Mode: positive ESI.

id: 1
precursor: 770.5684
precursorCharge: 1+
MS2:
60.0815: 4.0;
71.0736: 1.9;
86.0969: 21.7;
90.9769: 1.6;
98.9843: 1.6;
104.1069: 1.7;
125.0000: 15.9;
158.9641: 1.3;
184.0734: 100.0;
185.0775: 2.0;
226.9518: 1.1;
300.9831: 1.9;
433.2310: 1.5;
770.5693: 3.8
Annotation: Composition C43H81NO8P+; not identified further. Class: Glycerophospholipids. Confidence 1.00. It comes off at 647 s. Energy setting: 40.
Peak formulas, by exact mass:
- 770.5693: C43H81NO8P+ (precursor)
- 184.0734: C5H15NO4P+
- 125.0000: C2H6O4P+
- 86.0969: C5H12N+

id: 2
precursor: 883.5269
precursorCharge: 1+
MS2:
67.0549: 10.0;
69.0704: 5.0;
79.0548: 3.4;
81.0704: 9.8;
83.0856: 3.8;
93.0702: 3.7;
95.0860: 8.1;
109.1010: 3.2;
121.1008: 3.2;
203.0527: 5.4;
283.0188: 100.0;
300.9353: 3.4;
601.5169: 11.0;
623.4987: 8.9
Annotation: [M+Na]+ of PI 36:3, C45H81O13P. Confidence 0.96. It comes off at 647 s. Energy setting: 40.
Peak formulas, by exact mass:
- 601.5169: C37H70NaO4+
- 283.0188: C6H13NaO9P+
- 203.0527: C6H12NaO6+
- 95.0860: C7H11+
- 81.0704: C6H9+
- 69.0704: C5H9+
- 67.0549: C5H7+

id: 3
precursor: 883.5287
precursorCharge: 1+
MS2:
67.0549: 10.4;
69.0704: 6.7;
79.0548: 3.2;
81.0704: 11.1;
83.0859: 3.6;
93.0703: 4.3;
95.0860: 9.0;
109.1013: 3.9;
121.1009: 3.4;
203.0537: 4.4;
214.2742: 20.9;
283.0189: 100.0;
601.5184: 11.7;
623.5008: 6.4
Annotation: [M+Na]+ of PI 36:3, C45H81O13P. Confidence 0.95. It comes off at 648 s. Energy setting: 40.
Peak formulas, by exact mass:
- 283.0189: C6H13NaO9P+
- 203.0537: C6H12NaO6+
- 95.0860: C7H11+
- 93.0703: C7H9+
- 81.0704: C6H9+
- 69.0704: C5H9+
- 67.0549: C5H7+

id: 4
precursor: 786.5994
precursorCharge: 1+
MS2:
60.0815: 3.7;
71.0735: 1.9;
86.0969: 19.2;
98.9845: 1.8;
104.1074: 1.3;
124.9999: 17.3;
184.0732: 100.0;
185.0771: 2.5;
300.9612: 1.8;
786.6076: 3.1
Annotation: [M+H]+ of PC 36:2, C44H84NO8P (rule-based lipid annotation). It comes off at 649 s. Energy setting: 40.
Peak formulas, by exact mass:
- 786.6076: C44H85NO8P+ (precursor)
- 184.0732: C5H15NO4P+
- 124.9999: C2H6O4P+
- 86.0969: C5H12N+

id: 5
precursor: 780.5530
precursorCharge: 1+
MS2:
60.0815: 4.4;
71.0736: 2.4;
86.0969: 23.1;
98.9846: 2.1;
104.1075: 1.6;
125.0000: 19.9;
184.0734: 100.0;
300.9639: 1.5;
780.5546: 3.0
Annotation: Level 3: PC 36:5 | C44H78NO8P | [M+H]+. It comes off at 649 s. Energy setting: 40.
Peak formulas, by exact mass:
- 780.5546: C44H79NO8P+ (precursor)
- 184.0734: C5H15NO4P+
- 125.0000: C2H6O4P+
- 86.0969: C5H12N+
- 60.0815: C3H10N+

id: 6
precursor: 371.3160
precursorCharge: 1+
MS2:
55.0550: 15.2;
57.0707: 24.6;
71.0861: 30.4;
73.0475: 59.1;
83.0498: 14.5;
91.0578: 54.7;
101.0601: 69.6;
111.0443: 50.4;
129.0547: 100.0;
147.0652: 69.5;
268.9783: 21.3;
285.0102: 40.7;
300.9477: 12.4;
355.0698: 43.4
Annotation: Composition C22H43O4+; not identified further. Confidence 0.99. It comes off at 650 s. Energy setting: 40.
Peak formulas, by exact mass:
- 147.0652: C6H11O4+
- 129.0547: C6H9O3+
- 111.0443: C6H7O2+
- 101.0601: C5H9O2+
- 83.0498: C5H7O+
- 71.0861: C5H11+
- 57.0707: C4H9+
- 55.0550: C4H7+

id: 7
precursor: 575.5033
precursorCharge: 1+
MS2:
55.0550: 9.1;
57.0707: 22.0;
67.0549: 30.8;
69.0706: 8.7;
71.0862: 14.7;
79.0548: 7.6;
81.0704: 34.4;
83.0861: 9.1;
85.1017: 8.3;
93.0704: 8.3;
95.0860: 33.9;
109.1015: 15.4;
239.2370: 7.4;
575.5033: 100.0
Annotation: Likely formula C37H68O5 ([M+H-H2O]+, ion C37H67O4+). Confidence 0.95. It comes off at 650 s. Energy setting: 40.
Peak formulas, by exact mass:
- 575.5033: C37H67O4+ (precursor)
- 239.2370: C16H31O+
- 109.1015: C8H13+
- 95.0860: C7H11+
- 93.0704: C7H9+
- 85.1017: C6H13+
- 83.0861: C6H11+
- 81.0704: C6H9+
- 79.0548: C6H7+
- 71.0862: C5H11+
- 69.0706: C5H9+
- 67.0549: C5H7+
- 57.0707: C4H9+
- 55.0550: C4H7+

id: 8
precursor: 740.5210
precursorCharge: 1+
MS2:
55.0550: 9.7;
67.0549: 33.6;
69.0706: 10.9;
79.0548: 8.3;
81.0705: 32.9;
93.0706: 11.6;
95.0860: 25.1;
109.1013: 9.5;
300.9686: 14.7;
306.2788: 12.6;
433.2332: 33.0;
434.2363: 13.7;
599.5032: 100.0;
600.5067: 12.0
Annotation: [M+H]+ of PE 36:4, C41H74NO8P (rule-based lipid annotation). It comes off at 650 s. Energy setting: 40.
Peak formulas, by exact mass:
- 599.5032: C39H67O4+
- 306.2788: C20H36NO+
- 109.1013: C8H13+
- 95.0860: C7H11+
- 93.0706: C7H9+
- 81.0705: C6H9+
- 79.0548: C6H7+
- 69.0706: C5H9+
- 67.0549: C5H7+
- 55.0550: C4H7+

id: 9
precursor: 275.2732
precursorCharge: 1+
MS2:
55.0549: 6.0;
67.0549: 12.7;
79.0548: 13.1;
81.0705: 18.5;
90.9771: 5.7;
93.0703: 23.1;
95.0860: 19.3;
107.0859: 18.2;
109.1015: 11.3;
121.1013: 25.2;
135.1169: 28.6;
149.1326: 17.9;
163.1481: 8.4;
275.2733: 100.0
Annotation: Composition C20H35+; not identified further. Confidence 1.00. It comes off at 652 s. Energy setting: 40.
Peak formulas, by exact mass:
- 275.2733: C20H35+ (precursor)
- 163.1481: C12H19+
- 149.1326: C11H17+
- 135.1169: C10H15+
- 121.1013: C9H13+
- 109.1015: C8H13+
- 107.0859: C8H11+
- 95.0860: C7H11+
- 93.0703: C7H9+
- 81.0705: C6H9+
- 79.0548: C6H7+
- 67.0549: C5H7+
- 55.0549: C4H7+

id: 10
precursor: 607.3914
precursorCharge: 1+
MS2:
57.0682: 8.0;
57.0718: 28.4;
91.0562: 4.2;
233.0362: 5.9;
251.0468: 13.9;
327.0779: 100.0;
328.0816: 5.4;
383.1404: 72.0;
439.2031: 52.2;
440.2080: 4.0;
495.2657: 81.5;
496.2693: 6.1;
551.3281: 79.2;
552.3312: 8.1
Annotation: Likely formula C38H55O4P ([M+H]+, ion C38H56O4P+). Confidence 0.95. It comes off at 652 s. Energy setting: 40.
Peak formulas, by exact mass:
- 551.3281: C34H48O4P+
- 495.2657: C30H40O4P+
- 439.2031: C26H32O4P+
- 383.1404: C22H24O4P+
- 327.0779: C18H16O4P+
- 251.0468: C12H12O4P+
- 233.0362: C12H10O3P+
Chance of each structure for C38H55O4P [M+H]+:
- CC(C)(C)c1ccc(OP(=O)(Oc2ccc(C(C)(C)C)cc2C(C)(C)C)Oc2ccc(C(C)(C)C)cc2C(C)(C)C)cc1 (in silico) (15%)
- (2-tert-butylphenyl) bis(2,4-ditert-butylphenyl) phosphate, CC(C)(C)c1ccc(OP(=O)(Oc2ccccc2C(C)(C)C)Oc2ccc(C(C)(C)C)cc2C(C)(C)C)c(C(C)(C)C)c1 (14%)
- something else (71%)

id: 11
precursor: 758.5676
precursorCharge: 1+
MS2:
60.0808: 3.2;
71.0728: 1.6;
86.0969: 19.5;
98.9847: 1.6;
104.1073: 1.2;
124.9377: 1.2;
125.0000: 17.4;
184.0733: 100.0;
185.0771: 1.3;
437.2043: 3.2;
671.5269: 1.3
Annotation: Lipid: PC 34:2 (C42H80NO8P, [M+H]+). It comes off at 653 s. Energy setting: 40.
Peak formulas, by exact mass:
- 184.0733: C5H15NO4P+
- 125.0000: C2H6O4P+
- 86.0969: C5H12N+

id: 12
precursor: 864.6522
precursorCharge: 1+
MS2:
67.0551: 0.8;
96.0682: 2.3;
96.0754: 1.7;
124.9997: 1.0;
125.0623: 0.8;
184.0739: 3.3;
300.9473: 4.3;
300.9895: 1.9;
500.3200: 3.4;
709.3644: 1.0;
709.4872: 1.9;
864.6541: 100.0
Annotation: [M+H]+ of PC 42:5, C50H90NO8P (rule-based lipid annotation). It comes off at 655 s. Energy setting: 40.
Peak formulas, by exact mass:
- 864.6541: C50H91NO8P+ (precursor)
- 184.0739: C5H15NO4P+
- 124.9997: C2H6O4P+
- 67.0551: C5H7+

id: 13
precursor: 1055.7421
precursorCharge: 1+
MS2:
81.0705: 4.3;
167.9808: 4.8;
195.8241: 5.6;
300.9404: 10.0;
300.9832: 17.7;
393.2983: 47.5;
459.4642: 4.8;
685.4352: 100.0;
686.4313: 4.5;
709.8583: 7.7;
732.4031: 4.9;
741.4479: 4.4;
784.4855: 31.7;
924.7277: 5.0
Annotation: No annotation. It comes off at 655 s. Energy setting: 40.

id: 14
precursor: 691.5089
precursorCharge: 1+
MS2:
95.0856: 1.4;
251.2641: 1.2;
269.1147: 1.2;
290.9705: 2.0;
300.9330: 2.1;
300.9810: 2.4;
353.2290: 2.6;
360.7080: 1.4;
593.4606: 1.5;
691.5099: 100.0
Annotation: No annotation. It comes off at 656 s. Energy setting: 40.

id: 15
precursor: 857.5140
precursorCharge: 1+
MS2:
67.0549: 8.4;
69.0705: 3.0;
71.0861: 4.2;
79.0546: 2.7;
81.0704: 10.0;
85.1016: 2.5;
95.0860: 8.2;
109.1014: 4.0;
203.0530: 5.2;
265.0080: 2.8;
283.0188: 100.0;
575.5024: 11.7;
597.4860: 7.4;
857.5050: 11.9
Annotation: Likely formula C43H79O13P ([M+Na]+, ion C43H79NaO13P+). Confidence 0.98. It comes off at 656 s. Energy setting: 40.
Peak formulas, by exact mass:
- 283.0188: C6H13NaO9P+
- 203.0530: C6H12NaO6+
- 109.1014: C8H13+
- 95.0860: C7H11+
- 81.0704: C6H9+
- 71.0861: C5H11+
- 67.0549: C5H7+

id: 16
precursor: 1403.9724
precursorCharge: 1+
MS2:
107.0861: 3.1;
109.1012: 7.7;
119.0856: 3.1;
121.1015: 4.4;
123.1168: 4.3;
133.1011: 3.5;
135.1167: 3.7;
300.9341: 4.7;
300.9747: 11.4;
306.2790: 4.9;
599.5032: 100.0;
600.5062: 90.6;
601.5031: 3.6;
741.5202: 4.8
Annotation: Not annotated. It comes off at 658 s. Energy setting: 40.

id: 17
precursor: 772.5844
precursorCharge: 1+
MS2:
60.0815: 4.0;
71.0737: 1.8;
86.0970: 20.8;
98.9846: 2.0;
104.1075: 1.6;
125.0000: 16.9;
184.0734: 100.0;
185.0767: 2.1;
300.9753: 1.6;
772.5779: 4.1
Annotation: Composition C43H83NO8P+; not identified further. Confidence 0.99. It comes off at 658 s. Energy setting: 40.
Peak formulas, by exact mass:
- 772.5779: C43H83NO8P+ (precursor)
- 184.0734: C5H15NO4P+
- 125.0000: C2H6O4P+
- 86.0970: C5H12N+

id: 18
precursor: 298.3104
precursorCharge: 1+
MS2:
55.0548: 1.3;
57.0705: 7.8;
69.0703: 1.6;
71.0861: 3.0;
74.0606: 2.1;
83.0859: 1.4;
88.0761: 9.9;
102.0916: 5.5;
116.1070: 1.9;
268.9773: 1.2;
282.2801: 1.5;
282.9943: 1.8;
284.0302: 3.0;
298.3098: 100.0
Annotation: Likely formula C19H39NO ([M+H]+, ion C19H40NO+). Confidence 0.99. It comes off at 658 s. Energy setting: 40.
Peak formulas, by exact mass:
- 298.3098: C19H40NO+ (precursor)
- 282.2801: C18H36NO+
- 116.1070: C6H14NO+
- 102.0916: C5H12NO+
- 88.0761: C4H10NO+
- 83.0859: C6H11+
- 74.0606: C3H8NO+
- 71.0861: C5H11+
- 69.0703: C5H9+
- 57.0705: C4H9+
- 55.0548: C4H7+
Chance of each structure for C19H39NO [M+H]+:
- nonadecanamide, CCCCCCCCCCCCCCCCCCC(N)=O (44%)
- something else (56%)

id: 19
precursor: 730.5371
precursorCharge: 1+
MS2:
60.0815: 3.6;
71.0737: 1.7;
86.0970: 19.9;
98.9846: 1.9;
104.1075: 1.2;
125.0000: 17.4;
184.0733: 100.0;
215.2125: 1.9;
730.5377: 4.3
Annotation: Level 3: PC 32:2 | C40H76NO8P | [M+H]+. It comes off at 658 s. Energy setting: 40.
Peak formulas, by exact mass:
- 730.5377: C40H77NO8P+ (precursor)
- 184.0733: C5H15NO4P+
- 125.0000: C2H6O4P+
- 86.0970: C5H12N+

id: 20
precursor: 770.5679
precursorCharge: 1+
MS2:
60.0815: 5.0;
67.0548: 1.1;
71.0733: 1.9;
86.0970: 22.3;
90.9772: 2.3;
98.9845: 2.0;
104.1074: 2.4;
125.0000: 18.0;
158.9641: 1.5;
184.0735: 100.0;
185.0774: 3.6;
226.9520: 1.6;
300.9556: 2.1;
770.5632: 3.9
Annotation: Composition C43H81NO8P+; not identified further. Confidence 1.00. It comes off at 658 s. Energy setting: 40.
Peak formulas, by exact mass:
- 770.5632: C43H81NO8P+ (precursor)
- 184.0735: C5H15NO4P+
- 125.0000: C2H6O4P+
- 86.0970: C5H12N+
- 60.0815: C3H10N+

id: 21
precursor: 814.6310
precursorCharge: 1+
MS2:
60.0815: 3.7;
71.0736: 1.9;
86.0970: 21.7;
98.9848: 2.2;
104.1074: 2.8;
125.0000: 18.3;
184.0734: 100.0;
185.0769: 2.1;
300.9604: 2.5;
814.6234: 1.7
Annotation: Level 3: PC 38:2 | C46H88NO8P | [M+H]+. Sum composition; the individual chains are not resolved. It comes off at 659 s. Energy setting: 40.
Peak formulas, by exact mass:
- 184.0734: C5H15NO4P+
- 125.0000: C2H6O4P+
- 86.0970: C5H12N+

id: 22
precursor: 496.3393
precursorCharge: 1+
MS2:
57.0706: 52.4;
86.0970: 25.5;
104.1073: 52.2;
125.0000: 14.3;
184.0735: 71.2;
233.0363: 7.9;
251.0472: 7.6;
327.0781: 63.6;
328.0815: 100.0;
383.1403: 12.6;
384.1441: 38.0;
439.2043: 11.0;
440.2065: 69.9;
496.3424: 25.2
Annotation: [M+H]+ of LPC 16:0, C24H50NO7P (rule-based lipid annotation). It comes off at 659 s. Energy setting: 40.
Peak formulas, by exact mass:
- 496.3424: C24H51NO7P+ (precursor)
- 184.0735: C5H15NO4P+
- 125.0000: C2H6O4P+
- 104.1073: C5H14NO+
- 86.0970: C5H12N+
- 57.0706: C4H9+

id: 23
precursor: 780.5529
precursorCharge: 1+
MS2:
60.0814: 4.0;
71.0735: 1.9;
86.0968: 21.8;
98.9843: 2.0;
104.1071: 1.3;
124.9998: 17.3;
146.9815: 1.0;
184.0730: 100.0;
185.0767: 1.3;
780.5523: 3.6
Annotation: Level 3: PC 36:5 | C44H78NO8P | [M+H]+. It comes off at 660 s. Energy setting: 40.
Peak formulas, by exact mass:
- 780.5523: C44H79NO8P+ (precursor)
- 184.0730: C5H15NO4P+
- 124.9998: C2H6O4P+
- 86.0968: C5H12N+

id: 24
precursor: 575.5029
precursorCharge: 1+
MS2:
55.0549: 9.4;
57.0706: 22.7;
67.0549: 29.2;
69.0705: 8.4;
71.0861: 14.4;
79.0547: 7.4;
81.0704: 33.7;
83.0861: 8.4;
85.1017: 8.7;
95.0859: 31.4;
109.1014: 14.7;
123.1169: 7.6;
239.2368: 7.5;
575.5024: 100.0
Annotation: Composition C37H67O4+; not identified further. Confidence 1.00. It comes off at 660 s. Energy setting: 40.
Peak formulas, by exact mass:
- 575.5024: C37H67O4+ (precursor)
- 239.2368: C16H31O+
- 123.1169: C9H15+
- 109.1014: C8H13+
- 95.0859: C7H11+
- 85.1017: C6H13+
- 83.0861: C6H11+
- 81.0704: C6H9+
- 79.0547: C6H7+
- 71.0861: C5H11+
- 69.0705: C5H9+
- 67.0549: C5H7+
- 57.0706: C4H9+
- 55.0549: C4H7+

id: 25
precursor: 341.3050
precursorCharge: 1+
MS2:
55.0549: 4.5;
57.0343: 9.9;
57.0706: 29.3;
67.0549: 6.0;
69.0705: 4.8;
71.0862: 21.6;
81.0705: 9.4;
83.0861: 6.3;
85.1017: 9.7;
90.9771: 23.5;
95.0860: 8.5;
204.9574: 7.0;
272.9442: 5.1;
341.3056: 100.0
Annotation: Composition C21H41O3+; not identified further. Class: Glycerolipids. Possibly formed in the source. Confidence 1.00. It comes off at 661 s. Energy setting: 40.
Peak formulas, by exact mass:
- 341.3056: C21H41O3+ (precursor)
- 95.0860: C7H11+
- 85.1017: C6H13+
- 83.0861: C6H11+
- 81.0705: C6H9+
- 71.0862: C5H11+
- 69.0705: C5H9+
- 67.0549: C5H7+
- 57.0706: C4H9+
- 57.0343: C3H5O+
- 55.0549: C4H7+

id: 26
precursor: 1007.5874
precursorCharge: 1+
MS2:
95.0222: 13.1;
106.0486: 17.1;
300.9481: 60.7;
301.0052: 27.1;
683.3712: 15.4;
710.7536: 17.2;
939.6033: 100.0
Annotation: No confident match or formula. It comes off at 661 s. Energy setting: 40.

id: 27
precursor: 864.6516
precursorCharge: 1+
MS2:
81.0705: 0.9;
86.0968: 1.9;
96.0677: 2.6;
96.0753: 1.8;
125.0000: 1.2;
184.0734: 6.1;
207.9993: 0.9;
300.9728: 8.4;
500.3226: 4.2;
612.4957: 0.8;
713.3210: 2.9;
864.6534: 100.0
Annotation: Fragments are those of a phosphatidylcholine. Mass fits PC 42:5, C50H90NO8P, as [M+H]+. It comes off at 662 s. Energy setting: 40.
Peak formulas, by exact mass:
- 864.6534: C50H91NO8P+ (precursor)
- 612.4957: C32H71NO7P+
- 184.0734: C5H15NO4P+
- 125.0000: C2H6O4P+
- 86.0968: C5H12N+
- 81.0705: C6H9+

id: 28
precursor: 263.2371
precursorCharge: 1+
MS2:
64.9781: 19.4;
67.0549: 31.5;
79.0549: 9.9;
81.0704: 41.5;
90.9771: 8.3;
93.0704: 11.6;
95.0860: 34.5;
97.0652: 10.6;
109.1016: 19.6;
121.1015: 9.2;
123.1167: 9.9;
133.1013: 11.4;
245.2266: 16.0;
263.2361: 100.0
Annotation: Composition C18H31O+; not identified further. Confidence 1.00. It comes off at 663 s. Energy setting: 40.
Peak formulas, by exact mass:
- 263.2361: C18H31O+ (precursor)
- 245.2266: C18H29+
- 133.1013: C10H13+
- 123.1167: C9H15+
- 121.1015: C9H13+
- 109.1016: C8H13+
- 97.0652: C6H9O+
- 95.0860: C7H11+
- 93.0704: C7H9+
- 81.0704: C6H9+
- 79.0549: C6H7+
- 67.0549: C5H7+

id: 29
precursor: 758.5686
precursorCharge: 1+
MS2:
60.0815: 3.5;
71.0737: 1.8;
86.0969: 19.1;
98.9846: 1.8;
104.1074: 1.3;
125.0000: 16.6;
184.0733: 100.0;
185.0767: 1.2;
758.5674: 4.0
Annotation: phosphatidylcholine; PC 34:2; C42H80NO8P; [M+H]+. It comes off at 664 s. Energy setting: 40.
Peak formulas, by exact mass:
- 758.5674: C42H81NO8P+ (precursor)
- 184.0733: C5H15NO4P+
- 125.0000: C2H6O4P+
- 86.0969: C5H12N+

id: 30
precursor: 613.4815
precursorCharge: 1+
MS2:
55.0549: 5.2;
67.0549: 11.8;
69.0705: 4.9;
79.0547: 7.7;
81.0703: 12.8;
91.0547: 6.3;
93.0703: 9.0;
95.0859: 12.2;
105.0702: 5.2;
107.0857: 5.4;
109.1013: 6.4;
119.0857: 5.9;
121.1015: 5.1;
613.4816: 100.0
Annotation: Likely formula C39H64O5 ([M+H]+, ion C39H65O5+). Confidence 0.97. It comes off at 666 s. Energy setting: 40.
Peak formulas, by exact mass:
- 613.4816: C39H65O5+ (precursor)
- 121.1015: C9H13+
- 119.0857: C9H11+
- 109.1013: C8H13+
- 107.0857: C8H11+
- 105.0702: C8H9+
- 95.0859: C7H11+
- 93.0703: C7H9+
- 91.0547: C7H7+
- 81.0703: C6H9+
- 79.0547: C6H7+
- 69.0705: C5H9+
- 67.0549: C5H7+
- 55.0549: C4H7+

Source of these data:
Organism or sample type: Triticum aestivum
Mass spectrometer: Thermo Q Exactive HF-X Orbitrap
Strain: Zhengmai 7698
Method: positive polarity, C18
Material: grain
Extract: 80% methanol
Run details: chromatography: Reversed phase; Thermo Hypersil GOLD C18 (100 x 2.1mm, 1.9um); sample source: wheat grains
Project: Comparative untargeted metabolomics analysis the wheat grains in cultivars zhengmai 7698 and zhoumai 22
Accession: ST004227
